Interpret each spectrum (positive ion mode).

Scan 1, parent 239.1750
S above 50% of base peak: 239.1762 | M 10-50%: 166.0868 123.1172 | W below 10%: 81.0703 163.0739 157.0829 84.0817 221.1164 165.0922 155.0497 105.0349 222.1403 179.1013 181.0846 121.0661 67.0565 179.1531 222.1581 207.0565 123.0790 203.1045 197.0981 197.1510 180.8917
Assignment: Ion formula C13H23N2O2+; adduct and structure open. Retention 0.4 min.
Peaks:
  81.0703 C6H9+ loss of C7H14N2O2
  84.0817 C5H10N+ loss of C8H13NO2
  123.1172 C9H15+ loss of C4H8N2O2
  166.0868 C9H12NO2+ loss of C4H11N
  179.1531 C11H19N2+ loss of C2H4O2
  239.1762 C13H23N2O2+ precursor
Chance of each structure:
  1-(2,2,6,6-tetramethylpiperidin-4-yl)pyrrolidine-2,5-dione, CC1(C)CC(N2C(=O)CCC2=O)CC(C)(C)N1 as [M+H]+ 30%
  1-(2,2,6,6-tetramethylpiperidin-4-yl)pyrrolidine-2,4-dione, CC1(C)CC(N2CC(=O)CC2=O)CC(C)(C)N1 as [M+H]+ 9%
  3-(2,2,6,6-tetramethylpiperidin-4-yl)pyrrolidine-2,5-dione, CC1(C)CC(C2CC(=O)NC2=O)CC(C)(C)N1 as [M+H]+ 8%
  CC1(C)CC(NC(=O)CCC(=O)O)CC(C)(C)N1 as [M+H-H2O]+ 4%
  something else 49%

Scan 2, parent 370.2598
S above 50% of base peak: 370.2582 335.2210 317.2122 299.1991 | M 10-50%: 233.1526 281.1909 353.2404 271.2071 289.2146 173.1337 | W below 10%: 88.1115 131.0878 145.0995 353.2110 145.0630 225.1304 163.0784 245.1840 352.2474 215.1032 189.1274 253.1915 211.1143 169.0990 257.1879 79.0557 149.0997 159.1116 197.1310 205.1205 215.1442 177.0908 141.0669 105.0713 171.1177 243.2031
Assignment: Likely formula C20H32O5 ([M+NH4]+, ion C20H36NO5+). Retention 0.5 min.
Peaks:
  171.1177 C13H15+ loss of C7H21NO5
  173.1337 C13H17+ loss of C7H19NO5
  177.0908 C11H13O2+ loss of C9H23NO3
  189.1274 C13H17O+ loss of C7H19NO4
  271.2071 C19H27O+ loss of CH9NO4
  281.1909 C20H25O+ loss of H11NO4
  289.2146 C19H29O2+ loss of CH7NO3
  299.1991 C20H27O2+ loss of H9NO3
  317.2122 C20H29O3+ loss of 2 H2O + NH3
  335.2210 C20H31O4+ loss of H2O + NH3
  352.2474 C20H34NO4+ loss of H2O
  370.2582 C20H36NO5+ precursor
Chance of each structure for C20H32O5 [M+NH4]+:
  Prostaglandin E2, CCCCCC(O)C=CC1C(O)CC(=O)C1CC=CCCCC(=O)O 30%
  PGI2, CCCCCC(O)C=CC1C(O)CC2OC(=CCCCC(=O)O)CC21 12%
  CCCCCC=CCC1C(=O)CC(O)C1C=CC(O)CCCC(=O)O 5%
  CCCCCC1C(O)CC(=O)C1C=CC(O)CC=CCCCC(=O)O 5%
  Thromboxane A2, CCCCCC(O)C=CC1OC2CC(O2)C1CC=CCCCC(=O)O 4%
  something else 44%

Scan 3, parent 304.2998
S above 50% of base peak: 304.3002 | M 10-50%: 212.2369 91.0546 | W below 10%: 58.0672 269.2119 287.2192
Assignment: [M]+ of C21H38N: Benzododecinium, CCCCCCCCCCCC[N+](C)(C)Cc1ccccc1, or an isomer much like it. Retention 0.8 min.
Peaks:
  91.0546 C7H7+
  212.2369 C14H30N+ loss of C7H8
  304.3002 C21H38N+ precursor
Chance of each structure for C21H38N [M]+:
  Benzododecinium, CCCCCCCCCCCC[N+](C)(C)Cc1ccccc1 94%
  something else 6%

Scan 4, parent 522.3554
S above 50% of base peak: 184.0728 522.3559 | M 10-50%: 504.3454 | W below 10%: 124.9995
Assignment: Ion formula C26H53NO7P+; adduct and structure open. Retention 1.5 min.
Peaks:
  124.9995 C2H6O4P+
  184.0728 C5H15NO4P+
  504.3454 C26H51NO6P+ loss of H2O
  522.3559 C26H53NO7P+ precursor

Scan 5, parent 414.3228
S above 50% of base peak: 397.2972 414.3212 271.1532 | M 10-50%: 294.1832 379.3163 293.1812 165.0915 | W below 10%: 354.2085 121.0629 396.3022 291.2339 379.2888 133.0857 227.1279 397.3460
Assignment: Likely formula C23H40O5 ([M+NH4]+, ion C23H44NO5+). Retention 1.6 min.
Peaks:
  165.0915 C10H13O2+
  227.1279 C12H19O4+ loss of C11H25NO
  271.1532 C14H23O5+ loss of C9H21N
  397.2972 C23H41O5+ loss of NH3
  414.3212 C23H44NO5+ precursor
Chance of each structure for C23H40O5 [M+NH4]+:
  CCCCCCC(C)(C)c1ccc(OCCOCCOCCOCCO)cc1 8%
  nonoxynol 4, CCCCCCCCCc1ccc(OCCOCCOCCOCCO)cc1 6%
  something else 86%

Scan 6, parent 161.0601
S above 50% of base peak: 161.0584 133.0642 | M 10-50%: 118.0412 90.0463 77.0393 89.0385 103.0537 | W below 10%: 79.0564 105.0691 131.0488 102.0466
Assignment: Ion formula C10H9O2+; adduct and structure open. Possibly formed in the source. Retention 2.1 min.
Peaks:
  77.0393 C6H5+ loss of C4H4O2
  89.0385 C7H5+ loss of C3H4O2
  90.0463 C7H6+•
  103.0537 C8H7+ loss of C2H2O2
  105.0691 C8H9+ loss of C2O2
  118.0412 C8H6O+•
  131.0488 C9H7O+ loss of CH2O
  133.0642 C9H9O+ loss of CO
  161.0584 C10H9O2+ precursor

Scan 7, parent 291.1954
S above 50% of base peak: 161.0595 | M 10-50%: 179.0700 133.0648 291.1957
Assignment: Octinoxate, CCCCC(CC)COC(=O)C=Cc1ccc(OC)cc1; C18H26O3, [M+H]+. No standard was run. Retention 2.1 min.
Peaks:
  133.0648 C9H9O+ from *C=Cc1ccc(OC)cc1
  161.0595 C10H9O2+ from *C(=O)C=Cc1ccc(OC)cc1
  179.0700 C10H11O3+ from *OC(=O)C=Cc1ccc(OC)cc1
  291.1957 C18H27O3+ precursor
Chance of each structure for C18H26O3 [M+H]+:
  Octinoxate, CCCCC(CC)COC(=O)C=Cc1ccc(OC)cc1 99%
  something else 1%

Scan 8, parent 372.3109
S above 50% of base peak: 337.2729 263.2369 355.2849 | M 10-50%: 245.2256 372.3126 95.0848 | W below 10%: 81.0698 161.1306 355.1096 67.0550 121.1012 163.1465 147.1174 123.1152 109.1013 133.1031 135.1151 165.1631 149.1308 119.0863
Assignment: Ion formula C21H42NO4+; adduct and structure open. Class: Fatty Acyls. Retention 2.3 min.
Peaks:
  67.0550 C5H7+
  81.0698 C6H9+
  95.0848 C7H11+
  109.1013 C8H13+
  119.0863 C9H11+
  121.1012 C9H13+
  147.1174 C11H15+
  165.1631 C12H21+
  245.2256 C18H29+ loss of C3H13NO4
  263.2369 C18H31O+ loss of C3H11NO3
  337.2729 C21H37O3+ loss of H2O + NH3
  355.2849 C21H39O4+ loss of NH3
  372.3126 C21H42NO4+ precursor

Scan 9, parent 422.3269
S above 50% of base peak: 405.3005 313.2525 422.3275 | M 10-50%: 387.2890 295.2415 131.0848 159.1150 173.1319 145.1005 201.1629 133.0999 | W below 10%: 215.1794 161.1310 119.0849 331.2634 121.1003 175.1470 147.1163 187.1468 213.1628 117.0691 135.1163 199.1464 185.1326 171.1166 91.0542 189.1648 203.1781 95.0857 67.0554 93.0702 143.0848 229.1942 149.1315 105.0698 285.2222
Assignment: Ion formula C25H44NO4+; adduct and structure open. Class: Glycerolipids. Retention 2.3 min.
Peaks:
  91.0542 C7H7+
  93.0702 C7H9+
  95.0857 C7H11+
  105.0698 C8H9+
  117.0691 C9H9+
  119.0849 C9H11+
  121.1003 C9H13+
  131.0848 C10H11+
  135.1163 C10H15+
  143.0848 C11H11+
  145.1005 C11H13+
  147.1163 C11H15+
  149.1315 C11H17+
  171.1166 C13H15+
  173.1319 C13H17+
  175.1470 C13H19+
  185.1326 C14H17+
  187.1468 C14H19+
  189.1648 C14H21+
  201.1629 C15H21+
  203.1781 C15H23+
  213.1628 C16H21+
  215.1794 C16H23+
  229.1942 C17H25+ loss of C8H19NO4
  295.2415 C22H31+ loss of C3H13NO4
  313.2525 C22H33O+ loss of C3H11NO3
  331.2634 C22H35O2+ loss of C3H9NO2
  387.2890 C25H39O3+ loss of H2O + NH3
  405.3005 C25H41O4+ loss of NH3
  422.3275 C25H44NO4+ precursor

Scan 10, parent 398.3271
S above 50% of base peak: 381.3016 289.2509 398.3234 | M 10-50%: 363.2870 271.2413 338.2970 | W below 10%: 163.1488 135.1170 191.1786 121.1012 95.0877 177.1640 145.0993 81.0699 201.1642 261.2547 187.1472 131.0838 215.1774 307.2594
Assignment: Ion formula C23H44NO4+; adduct and structure open. Retention 2.5 min.
Peaks:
  81.0699 C6H9+
  121.1012 C9H13+
  135.1170 C10H15+
  163.1488 C12H19+
  177.1640 C13H21+
  187.1472 C14H19+
  191.1786 C14H23+
  201.1642 C15H21+ loss of C8H23NO4
  271.2413 C20H31+ loss of C3H13NO4
  289.2509 C20H33O+ loss of C3H11NO3
  363.2870 C23H39O3+ loss of H2O + NH3
  381.3016 C23H41O4+ loss of NH3
  398.3234 C23H44NO4+ precursor

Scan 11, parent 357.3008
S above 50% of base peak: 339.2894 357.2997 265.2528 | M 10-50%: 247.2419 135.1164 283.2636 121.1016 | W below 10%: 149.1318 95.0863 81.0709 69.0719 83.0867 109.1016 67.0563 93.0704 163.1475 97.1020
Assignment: Ion formula C21H41O4+; adduct and structure open. Retention 2.7 min.
Peaks:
  81.0709 C6H9+
  93.0704 C7H9+
  95.0863 C7H11+
  97.1020 C7H13+
  109.1016 C8H13+
  121.1016 C9H13+
  135.1164 C10H15+
  149.1318 C11H17+
  163.1475 C12H19+ loss of C9H22O4
  247.2419 C18H31+ loss of C3H10O4
  265.2528 C18H33O+ loss of C3H8O3
  283.2636 C18H35O2+ loss of C3H6O2
  339.2894 C21H39O3+ loss of H2O
  357.2997 C21H41O4+ precursor

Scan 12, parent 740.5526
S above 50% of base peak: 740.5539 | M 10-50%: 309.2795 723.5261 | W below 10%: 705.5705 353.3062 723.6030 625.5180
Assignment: Likely formula C38H74O12 ([M+NH4]+, ion C38H78NO12+). Retention 2.7 min.
Peaks:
  309.2795 C20H37O2+
  353.3062 C22H41O3+
  723.5261 C38H75O12+ loss of NH3
  740.5539 C38H78NO12+ precursor
Chance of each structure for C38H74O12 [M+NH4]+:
  CCCCCCCCC=CCCCCCCCC(=O)OCCOCCOCCOCCOCCOCCOCCOCCOCCOCCO (in silico) 19%
  something else 81%

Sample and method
Species: Mus musculus
Material: macrophages
Method: QTOF positive mode
Genotype: RAGE knockout
Treatment: palmitate + oleate
Project: Metabolomics Workbench ST000684 - GNPS - Effect of fatty acids on macrophage (wild type versus knockout) lipid levels
